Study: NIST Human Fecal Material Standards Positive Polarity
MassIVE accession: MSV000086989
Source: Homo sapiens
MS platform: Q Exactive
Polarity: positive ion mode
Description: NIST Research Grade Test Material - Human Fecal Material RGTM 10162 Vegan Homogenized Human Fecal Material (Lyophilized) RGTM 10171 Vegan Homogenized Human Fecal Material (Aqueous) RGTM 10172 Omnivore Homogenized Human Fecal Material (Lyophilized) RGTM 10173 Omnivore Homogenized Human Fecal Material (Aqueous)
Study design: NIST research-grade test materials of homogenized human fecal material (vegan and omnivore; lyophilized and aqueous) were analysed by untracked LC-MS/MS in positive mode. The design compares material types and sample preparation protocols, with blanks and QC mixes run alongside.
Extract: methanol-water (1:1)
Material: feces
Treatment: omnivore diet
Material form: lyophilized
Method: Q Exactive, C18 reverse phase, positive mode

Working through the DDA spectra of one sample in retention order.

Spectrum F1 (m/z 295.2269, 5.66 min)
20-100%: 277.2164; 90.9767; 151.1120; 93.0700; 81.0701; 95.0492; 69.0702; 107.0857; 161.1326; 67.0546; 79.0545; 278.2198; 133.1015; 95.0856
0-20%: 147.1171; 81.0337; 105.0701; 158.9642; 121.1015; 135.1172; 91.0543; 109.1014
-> C18H31O3+; most likely C18H30O3 as [M+H]+. No structure assigned. Likely class: Fatty Acyls.
Fragment ions: 67.0546: C5H7+ | 69.0702: C5H9+ | 79.0545: C6H7+ | 81.0337: C5H5O+ | 81.0701: C6H9+ | 91.0543: C7H7+ | 93.0700: C7H9+ | 95.0492: C6H7O+ | 95.0856: C7H11+ | 105.0701: C8H9+ | 107.0857: C8H11+ | 109.1014: C8H13+ | 121.1015: C9H13+ | 133.1015: C10H13+ | 135.1172: C10H15+ | 147.1171: C11H15+ | 151.1120: C10H15O+ | 161.1326: C12H17+ | 277.2164: C18H29O2+

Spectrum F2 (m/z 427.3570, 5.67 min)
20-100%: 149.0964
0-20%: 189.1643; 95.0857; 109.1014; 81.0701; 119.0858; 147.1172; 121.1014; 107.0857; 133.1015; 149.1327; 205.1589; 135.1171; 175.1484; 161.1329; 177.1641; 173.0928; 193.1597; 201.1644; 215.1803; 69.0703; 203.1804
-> Ion formula C29H47O2+; adduct and structure open. Likely class: Prenol lipids.
Fragment ions: 69.0703: C5H9+ | 81.0701: C6H9+ | 95.0857: C7H11+ | 107.0857: C8H11+ | 109.1014: C8H13+ | 119.0858: C9H11+ | 121.1014: C9H13+ | 133.1015: C10H13+ | 135.1171: C10H15+ | 147.1172: C11H15+ | 149.0964: C10H13O+ | 149.1327: C11H17+ | 161.1329: C12H17+ | 175.1484: C13H19+ | 177.1641: C13H21+ | 189.1643: C14H21+ | 193.1597: C13H21O+ | 201.1644: C15H21+ | 203.1804: C15H23+ | 205.1589: C14H21O+ | 215.1803: C16H23+

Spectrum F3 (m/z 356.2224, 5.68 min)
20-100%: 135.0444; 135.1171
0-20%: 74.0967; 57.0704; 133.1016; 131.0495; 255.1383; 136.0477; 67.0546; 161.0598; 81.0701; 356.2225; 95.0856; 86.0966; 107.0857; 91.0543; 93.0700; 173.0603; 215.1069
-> Ion formula C22H30NO3+; adduct and structure open.
Fragment ions: 57.0704: C4H9+ | 67.0546: C5H7+ | 74.0967: C4H12N+ | 81.0701: C6H9+ | 86.0966: C5H12N+ | 91.0543: C7H7+ | 93.0700: C7H9+ | 95.0856: C7H11+ | 107.0857: C8H11+ | 131.0495: C9H7O+ | 133.1016: C10H13+ | 135.0444: C8H7O2+ | 135.1171: C10H15+ | 161.0598: C10H9O2+ | 173.0603: C11H9O2+ | 215.1069: C14H15O2+ | 255.1383: C17H19O2+ | 356.2225: C22H30NO3+ precursor

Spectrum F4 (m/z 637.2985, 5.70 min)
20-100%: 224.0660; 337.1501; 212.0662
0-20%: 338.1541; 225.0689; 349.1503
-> Unknown.

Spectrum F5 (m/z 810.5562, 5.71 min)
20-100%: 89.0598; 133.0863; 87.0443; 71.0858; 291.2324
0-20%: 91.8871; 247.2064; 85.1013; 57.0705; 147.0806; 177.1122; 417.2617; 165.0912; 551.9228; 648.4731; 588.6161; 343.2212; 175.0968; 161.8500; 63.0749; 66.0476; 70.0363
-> C41H80NO14+; most likely C41H76O14 as [M+NH4]+. No structure assigned. Likely class: Phenol ethers.
Fragment ions: 57.0705: C4H9+ | 71.0858: C5H11+ | 85.1013: C6H13+ | 87.0443: C4H7O2+ | 89.0598: C4H9O2+ | 133.0863: C6H13O3+ | 147.0806: C10H11O+ | 165.0912: C10H13O2+ | 175.0968: C8H15O4+ | 177.1122: C8H17O4+ | 247.2064: C17H27O+ | 291.2324: C19H31O2+
Ranked candidates for C41H76O14 [M+NH4]+: CCCCCCCCCc1ccc(OCCOCCOCCOCCOCCOCCOCCOCCOCCOCCOCCOCCOCCO)cc1: 44% | CCCCCC(C)(CC)c1ccc(OCCOCCOCCOCCOCCOCCOCCOCCOCCOCCOCCOCCOCCO)cc1: 4% | CCCCCCC(C)(C)c1ccc(OCCOCCOCCOCCOCCOCCOCCOCCOCCOCCOCCOCCOCCO)cc1: 4% | CCC(C)CCC(CC)c1ccc(OCCOCCOCCOCCOCCOCCOCCOCCOCCOCCOCCOCCOCCO)cc1: 3% | none of these: 45%

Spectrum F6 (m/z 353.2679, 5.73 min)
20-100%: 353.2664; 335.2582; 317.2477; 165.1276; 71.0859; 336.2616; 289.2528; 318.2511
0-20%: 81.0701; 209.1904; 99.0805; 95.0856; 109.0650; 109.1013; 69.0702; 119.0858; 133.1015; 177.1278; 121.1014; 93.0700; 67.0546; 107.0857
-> No confident match or formula.

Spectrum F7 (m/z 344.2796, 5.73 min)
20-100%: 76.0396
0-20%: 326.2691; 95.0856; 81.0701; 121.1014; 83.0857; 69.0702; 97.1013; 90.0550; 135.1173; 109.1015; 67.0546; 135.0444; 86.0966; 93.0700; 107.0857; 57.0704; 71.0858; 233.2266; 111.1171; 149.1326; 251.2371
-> Ion formula C19H38NO4+; adduct and structure open. Likely class: Carboxylic acids and derivatives.
Fragment ions: 57.0704: C4H9+ | 67.0546: C5H7+ | 69.0702: C5H9+ | 71.0858: C5H11+ | 76.0396: C2H6NO2+ | 81.0701: C6H9+ | 83.0857: C6H11+ | 86.0966: C5H12N+ | 90.0550: C3H8NO2+ | 93.0700: C7H9+ | 95.0856: C7H11+ | 97.1013: C7H13+ | 107.0857: C8H11+ | 109.1015: C8H13+ | 111.1171: C8H15+ | 121.1014: C9H13+ | 135.0444: C8H7O2+ | 135.1173: C10H15+ | 149.1326: C11H17+ | 233.2266: C17H29+ | 251.2371: C17H31O+ | 326.2691: C19H36NO3+

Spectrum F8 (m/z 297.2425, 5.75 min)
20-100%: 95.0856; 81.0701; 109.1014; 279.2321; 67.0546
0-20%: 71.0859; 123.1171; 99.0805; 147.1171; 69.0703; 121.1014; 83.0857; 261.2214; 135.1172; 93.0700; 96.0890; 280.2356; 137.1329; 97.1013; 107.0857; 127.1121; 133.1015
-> Ion formula C18H33O3+; adduct and structure open.
Fragment ions: 67.0546: C5H7+ | 69.0703: C5H9+ | 71.0859: C5H11+ | 81.0701: C6H9+ | 83.0857: C6H11+ | 93.0700: C7H9+ | 95.0856: C7H11+ | 97.1013: C7H13+ | 99.0805: C6H11O+ | 107.0857: C8H11+ | 109.1014: C8H13+ | 121.1014: C9H13+ | 123.1171: C9H15+ | 127.1121: C8H15O+ | 133.1015: C10H13+ | 135.1172: C10H15+ | 137.1329: C10H17+ | 147.1171: C11H15+ | 261.2214: C18H29O+ | 279.2321: C18H31O2+

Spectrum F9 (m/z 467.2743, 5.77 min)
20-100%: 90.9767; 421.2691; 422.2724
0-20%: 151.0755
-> No annotation.

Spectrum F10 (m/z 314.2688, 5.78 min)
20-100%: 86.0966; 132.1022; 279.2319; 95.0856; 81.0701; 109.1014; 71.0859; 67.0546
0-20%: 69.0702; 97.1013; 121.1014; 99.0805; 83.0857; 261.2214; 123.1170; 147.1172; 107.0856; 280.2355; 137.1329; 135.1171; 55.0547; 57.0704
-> Ion formula C18H36NO3+; adduct and structure open.
Fragment ions: 55.0547: C4H7+ | 57.0704: C4H9+ | 67.0546: C5H7+ | 69.0702: C5H9+ | 71.0859: C5H11+ | 81.0701: C6H9+ | 83.0857: C6H11+ | 95.0856: C7H11+ | 97.1013: C7H13+ | 99.0805: C6H11O+ | 107.0856: C8H11+ | 109.1014: C8H13+ | 121.1014: C9H13+ | 123.1170: C9H15+ | 135.1171: C10H15+ | 137.1329: C10H17+ | 147.1172: C11H15+ | 261.2214: C18H29O+ | 279.2319: C18H31O2+

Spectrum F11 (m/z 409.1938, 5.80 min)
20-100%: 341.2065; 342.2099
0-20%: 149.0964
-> Unknown.

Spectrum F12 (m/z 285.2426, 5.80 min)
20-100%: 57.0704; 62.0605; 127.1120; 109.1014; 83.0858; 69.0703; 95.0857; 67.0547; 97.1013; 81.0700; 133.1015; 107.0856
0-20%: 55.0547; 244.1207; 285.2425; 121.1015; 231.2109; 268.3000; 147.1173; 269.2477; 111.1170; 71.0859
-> Ion formula C17H33O3+; adduct and structure open.
Fragment ions: 55.0547: C4H7+ | 57.0704: C4H9+ | 67.0547: C5H7+ | 69.0703: C5H9+ | 71.0859: C5H11+ | 81.0700: C6H9+ | 83.0858: C6H11+ | 95.0857: C7H11+ | 97.1013: C7H13+ | 107.0856: C8H11+ | 109.1014: C8H13+ | 111.1170: C8H15+ | 121.1015: C9H13+ | 127.1120: C8H15O+ | 133.1015: C10H13+ | 147.1173: C11H15+ | 231.2109: C17H27+ | 285.2425: C17H33O3+ precursor

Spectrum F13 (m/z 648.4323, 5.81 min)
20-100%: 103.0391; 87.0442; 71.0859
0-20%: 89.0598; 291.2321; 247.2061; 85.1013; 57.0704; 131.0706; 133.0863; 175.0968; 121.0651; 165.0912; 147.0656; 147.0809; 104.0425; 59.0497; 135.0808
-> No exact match. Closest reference: Nonoxynol-9, CCCCCCCCCc1ccc(OCCOCCOCCOCCOCCOCCOCCOCCOCCO)cc1 ([M+NH4]+ 634.4525), shifted by +13.9793 (+O -H2). Ion C33H62NO11+, neutral C33H58O11. The link is tentative.
Fragment ions: 57.0704: C4H9+ | 71.0859: C5H11+ | 85.1013: C6H13+ | 87.0442: C4H7O2+ | 89.0598: C4H9O2+ | 103.0391: C4H7O3+ | 121.0651: C8H9O+ | 131.0706: C6H11O3+ | 133.0863: C6H13O3+ | 135.0808: C9H11O+ | 147.0656: C6H11O4+ | 147.0809: C10H11O+ | 165.0912: C10H13O2+ | 175.0968: C8H15O4+ | 247.2061: C17H27O+ | 291.2321: C19H31O2+

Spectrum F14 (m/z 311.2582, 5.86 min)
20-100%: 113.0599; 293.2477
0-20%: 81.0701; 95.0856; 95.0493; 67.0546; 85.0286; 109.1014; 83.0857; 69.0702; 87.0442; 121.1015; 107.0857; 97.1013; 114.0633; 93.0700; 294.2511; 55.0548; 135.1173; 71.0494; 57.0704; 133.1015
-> Ion formula C19H35O3+; adduct and structure open.
Fragment ions: 55.0548: C4H7+ | 57.0704: C4H9+ | 67.0546: C5H7+ | 69.0702: C5H9+ | 71.0494: C4H7O+ | 81.0701: C6H9+ | 83.0857: C6H11+ | 85.0286: C4H5O2+ | 87.0442: C4H7O2+ | 93.0700: C7H9+ | 95.0493: C6H7O+ | 95.0856: C7H11+ | 97.1013: C7H13+ | 107.0857: C8H11+ | 109.1014: C8H13+ | 113.0599: C6H9O2+ | 121.1015: C9H13+ | 133.1015: C10H13+ | 135.1173: C10H15+ | 293.2477: C19H33O2+

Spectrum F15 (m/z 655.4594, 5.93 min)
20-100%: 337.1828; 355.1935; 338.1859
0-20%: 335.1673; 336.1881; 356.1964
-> Unknown.

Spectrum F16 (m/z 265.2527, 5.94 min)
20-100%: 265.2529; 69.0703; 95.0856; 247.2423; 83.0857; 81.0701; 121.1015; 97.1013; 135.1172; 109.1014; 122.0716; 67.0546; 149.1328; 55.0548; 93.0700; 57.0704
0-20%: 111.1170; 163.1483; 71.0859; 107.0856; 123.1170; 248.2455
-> Ion formula C18H33O+; adduct and structure open. Likely class: Fatty Acyls.
Fragment ions: 55.0548: C4H7+ | 57.0704: C4H9+ | 67.0546: C5H7+ | 69.0703: C5H9+ | 71.0859: C5H11+ | 81.0701: C6H9+ | 83.0857: C6H11+ | 93.0700: C7H9+ | 95.0856: C7H11+ | 97.1013: C7H13+ | 107.0856: C8H11+ | 109.1014: C8H13+ | 111.1170: C8H15+ | 121.1015: C9H13+ | 123.1170: C9H15+ | 135.1172: C10H15+ | 149.1328: C11H17+ | 163.1483: C12H19+ | 247.2423: C18H31+ | 265.2529: C18H33O+ precursor

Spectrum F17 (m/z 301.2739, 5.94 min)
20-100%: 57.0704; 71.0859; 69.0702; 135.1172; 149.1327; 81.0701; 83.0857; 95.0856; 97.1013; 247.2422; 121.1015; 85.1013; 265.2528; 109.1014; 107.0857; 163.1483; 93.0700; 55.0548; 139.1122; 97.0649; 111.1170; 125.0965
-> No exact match. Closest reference: 16-hydroxypalmitic acid, O=C(O)CCCCCCCCCCCCCCCO ([M+H]+ 273.2424), shifted by +28.0313 (+C2H4). Likely C18H36O3, observed as [M+H]+. Probably C2H4 more (chain two carbons longer, or two methyls); the site is not known.
Fragment ions: 55.0548: C4H7+ | 57.0704: C4H9+ | 69.0702: C5H9+ | 71.0859: C5H11+ | 81.0701: C6H9+ | 83.0857: C6H11+ | 85.1013: C6H13+ | 93.0700: C7H9+ | 95.0856: C7H11+ | 97.0649: C6H9O+ | 97.1013: C7H13+ | 107.0857: C8H11+ | 109.1014: C8H13+ | 111.1170: C8H15+ | 121.1015: C9H13+ | 125.0965: C8H13O+ | 135.1172: C10H15+ | 139.1122: C9H15O+ | 149.1327: C11H17+ | 163.1483: C12H19+ | 247.2422: C18H31+ | 265.2528: C18H33O+

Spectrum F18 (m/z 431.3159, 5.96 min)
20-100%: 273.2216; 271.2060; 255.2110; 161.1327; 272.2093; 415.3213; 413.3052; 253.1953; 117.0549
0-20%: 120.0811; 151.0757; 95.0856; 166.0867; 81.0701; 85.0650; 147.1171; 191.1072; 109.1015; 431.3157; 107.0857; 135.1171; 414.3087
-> The ion is best explained as C27H43O4+.
Fragment ions: 81.0701: C6H9+ | 85.0650: C5H9O+ | 95.0856: C7H11+ | 107.0857: C8H11+ | 109.1015: C8H13+ | 117.0549: C5H9O3+ | 135.1171: C10H15+ | 147.1171: C11H15+ | 151.0757: C9H11O2+ | 161.1327: C12H17+ | 191.1072: C12H15O2+ | 253.1953: C19H25+ | 255.2110: C19H27+ | 271.2060: C19H27O+ | 273.2216: C19H29O+ | 413.3052: C27H41O3+ | 431.3157: C27H43O4+ precursor

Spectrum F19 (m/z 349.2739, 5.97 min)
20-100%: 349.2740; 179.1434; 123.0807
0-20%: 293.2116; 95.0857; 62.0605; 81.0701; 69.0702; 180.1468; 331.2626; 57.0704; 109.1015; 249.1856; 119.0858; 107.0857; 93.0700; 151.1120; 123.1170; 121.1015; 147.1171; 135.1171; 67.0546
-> Ion formula C22H37O3+; adduct and structure open.
Fragment ions: 57.0704: C4H9+ | 67.0546: C5H7+ | 69.0702: C5H9+ | 81.0701: C6H9+ | 93.0700: C7H9+ | 95.0857: C7H11+ | 107.0857: C8H11+ | 109.1015: C8H13+ | 119.0858: C9H11+ | 121.1015: C9H13+ | 123.0807: C8H11O+ | 123.1170: C9H15+ | 135.1171: C10H15+ | 147.1171: C11H15+ | 151.1120: C10H15O+ | 179.1434: C12H19O+ | 249.1856: C16H25O2+ | 293.2116: C18H29O3+ | 331.2626: C22H35O2+ | 349.2740: C22H37O3+ precursor

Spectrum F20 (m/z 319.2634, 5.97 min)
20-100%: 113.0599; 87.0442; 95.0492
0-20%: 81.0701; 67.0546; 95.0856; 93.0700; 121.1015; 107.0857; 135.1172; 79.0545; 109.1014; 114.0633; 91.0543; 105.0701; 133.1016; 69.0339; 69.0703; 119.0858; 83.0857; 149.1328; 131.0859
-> Ion formula C21H35O2+; adduct and structure open.
Fragment ions: 67.0546: C5H7+ | 69.0339: C4H5O+ | 69.0703: C5H9+ | 79.0545: C6H7+ | 81.0701: C6H9+ | 83.0857: C6H11+ | 87.0442: C4H7O2+ | 91.0543: C7H7+ | 93.0700: C7H9+ | 95.0492: C6H7O+ | 95.0856: C7H11+ | 105.0701: C8H9+ | 107.0857: C8H11+ | 109.1014: C8H13+ | 113.0599: C6H9O2+ | 119.0858: C9H11+ | 121.1015: C9H13+ | 131.0859: C10H11+ | 133.1016: C10H13+ | 135.1172: C10H15+ | 149.1328: C11H17+

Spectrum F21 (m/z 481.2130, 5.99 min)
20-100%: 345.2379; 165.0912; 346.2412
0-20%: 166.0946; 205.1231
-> No confident match or formula.

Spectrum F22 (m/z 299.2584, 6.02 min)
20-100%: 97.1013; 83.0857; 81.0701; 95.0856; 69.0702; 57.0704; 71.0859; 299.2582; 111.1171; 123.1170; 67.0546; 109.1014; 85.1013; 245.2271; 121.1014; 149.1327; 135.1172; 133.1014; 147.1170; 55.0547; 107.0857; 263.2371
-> Ion formula C18H35O3+; adduct and structure open. Likely class: Fatty Acyls.
Fragment ions: 55.0547: C4H7+ | 57.0704: C4H9+ | 67.0546: C5H7+ | 69.0702: C5H9+ | 71.0859: C5H11+ | 81.0701: C6H9+ | 83.0857: C6H11+ | 85.1013: C6H13+ | 95.0856: C7H11+ | 97.1013: C7H13+ | 107.0857: C8H11+ | 109.1014: C8H13+ | 111.1171: C8H15+ | 121.1014: C9H13+ | 123.1170: C9H15+ | 133.1014: C10H13+ | 135.1172: C10H15+ | 147.1170: C11H15+ | 149.1327: C11H17+ | 245.2271: C18H29+ | 263.2371: C18H31O+ | 299.2582: C18H35O3+ precursor

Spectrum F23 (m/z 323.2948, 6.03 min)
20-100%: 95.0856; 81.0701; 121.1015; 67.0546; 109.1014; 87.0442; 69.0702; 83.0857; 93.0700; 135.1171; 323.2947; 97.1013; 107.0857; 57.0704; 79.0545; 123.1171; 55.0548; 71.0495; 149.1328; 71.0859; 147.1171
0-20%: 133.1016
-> Ion formula C21H39O2+; adduct and structure open.
Fragment ions: 55.0548: C4H7+ | 57.0704: C4H9+ | 67.0546: C5H7+ | 69.0702: C5H9+ | 71.0495: C4H7O+ | 71.0859: C5H11+ | 79.0545: C6H7+ | 81.0701: C6H9+ | 83.0857: C6H11+ | 87.0442: C4H7O2+ | 93.0700: C7H9+ | 95.0856: C7H11+ | 97.1013: C7H13+ | 107.0857: C8H11+ | 109.1014: C8H13+ | 121.1015: C9H13+ | 123.1171: C9H15+ | 133.1016: C10H13+ | 135.1171: C10H15+ | 147.1171: C11H15+ | 149.1328: C11H17+ | 323.2947: C21H39O2+ precursor

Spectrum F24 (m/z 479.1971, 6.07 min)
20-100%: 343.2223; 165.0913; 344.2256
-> Not annotated.

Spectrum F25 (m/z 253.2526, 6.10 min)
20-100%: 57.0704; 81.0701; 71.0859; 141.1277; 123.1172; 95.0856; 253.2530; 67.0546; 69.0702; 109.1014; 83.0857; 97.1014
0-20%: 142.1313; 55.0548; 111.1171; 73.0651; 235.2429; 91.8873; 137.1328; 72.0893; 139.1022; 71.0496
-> Ion formula C17H33O+; adduct and structure open. Likely class: Fatty Acyls.
Fragment ions: 55.0548: C4H7+ | 57.0704: C4H9+ | 67.0546: C5H7+ | 69.0702: C5H9+ | 71.0496: C4H7O+ | 71.0859: C5H11+ | 73.0651: C4H9O+ | 81.0701: C6H9+ | 83.0857: C6H11+ | 95.0856: C7H11+ | 97.1014: C7H13+ | 109.1014: C8H13+ | 111.1171: C8H15+ | 123.1172: C9H15+ | 137.1328: C10H17+ | 141.1277: C9H17O+ | 235.2429: C17H31+ | 253.2530: C17H33O+ precursor
